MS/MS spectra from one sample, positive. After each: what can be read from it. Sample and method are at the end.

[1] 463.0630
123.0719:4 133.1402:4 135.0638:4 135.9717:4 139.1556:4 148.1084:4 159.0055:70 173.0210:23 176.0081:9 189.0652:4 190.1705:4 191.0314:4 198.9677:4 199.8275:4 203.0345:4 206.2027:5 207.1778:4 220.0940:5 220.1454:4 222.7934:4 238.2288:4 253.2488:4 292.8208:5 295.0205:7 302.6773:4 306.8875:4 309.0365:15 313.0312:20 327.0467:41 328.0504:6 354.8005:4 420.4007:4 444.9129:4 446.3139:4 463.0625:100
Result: C22H16NaO10+; most likely C22H16O10 as [M+Na]+. No structure assigned. Class: Depsides and depsidones. Estimated probability 0.93.
Assigned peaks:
- 159.0055 = C7H4NaO3+
- 173.0210 = C8H6NaO3+
- 176.0081 = C7H5NaO4+•
- 191.0314 = C8H8NaO4+
- 203.0345 = C11H7O4+
- 295.0205 = C14H8NaO6+
- 309.0365 = C15H10NaO6+
- 313.0312 = C14H10NaO7+
- 327.0467 = C15H12NaO7+
- 463.0625 = precursor

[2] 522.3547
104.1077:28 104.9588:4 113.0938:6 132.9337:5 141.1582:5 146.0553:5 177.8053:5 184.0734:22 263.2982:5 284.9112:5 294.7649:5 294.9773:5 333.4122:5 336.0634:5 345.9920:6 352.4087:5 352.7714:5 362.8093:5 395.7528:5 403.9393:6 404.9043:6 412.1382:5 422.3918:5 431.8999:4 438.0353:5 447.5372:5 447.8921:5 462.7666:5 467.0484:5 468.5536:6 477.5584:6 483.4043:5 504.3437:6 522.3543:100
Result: [M+H]+ of LPC 18:1, C26H52NO7P (rule-based lipid annotation).
Assigned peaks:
- 104.1077 = C5H14NO+
- 184.0734 = C5H15NO4P+
- 504.3437 = C26H51NO6P+
- 522.3543 = precursor

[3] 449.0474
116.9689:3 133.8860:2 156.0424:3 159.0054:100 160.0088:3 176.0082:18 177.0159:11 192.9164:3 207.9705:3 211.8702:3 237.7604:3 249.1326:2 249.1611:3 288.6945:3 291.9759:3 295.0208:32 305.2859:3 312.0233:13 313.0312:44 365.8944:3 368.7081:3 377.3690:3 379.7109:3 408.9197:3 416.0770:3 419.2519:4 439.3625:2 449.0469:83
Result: C21H14NaO10+; most likely C21H14O10 as [M+Na]+. No structure assigned. Class: Depsides and depsidones. Estimated probability 0.96.
Assigned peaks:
- 159.0054 = C7H4NaO3+
- 176.0082 = C7H5NaO4+•
- 177.0159 = C7H6NaO4+
- 295.0208 = C14H8NaO6+
- 312.0233 = C14H9NaO7+•
- 313.0312 = C14H10NaO7+
- 449.0469 = precursor

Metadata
Organism: Bathymodiolus puteoserpentis
Study design: On-tissue MALDI imaging MS/MS of cryosections from the deep-sea mussel Bathymodiolus puteoserpentis and its intracellular symbiotic bacteria. The assay supports annotation of host and symbiont metabolites within the metaFISH spatial metabolomics pipeline. No treatment groups are compared.
This injection: method: AP-MALDI imaging, DHB matrix, positive mode
Data set: MetaboLights MTBLS805 - GNPS Spatial metabolomics of in situ, host-microbe interactions (On-tissue MALDI imaging MS/MS assay)
Tags: GNPS Metabolomics MetaboLights
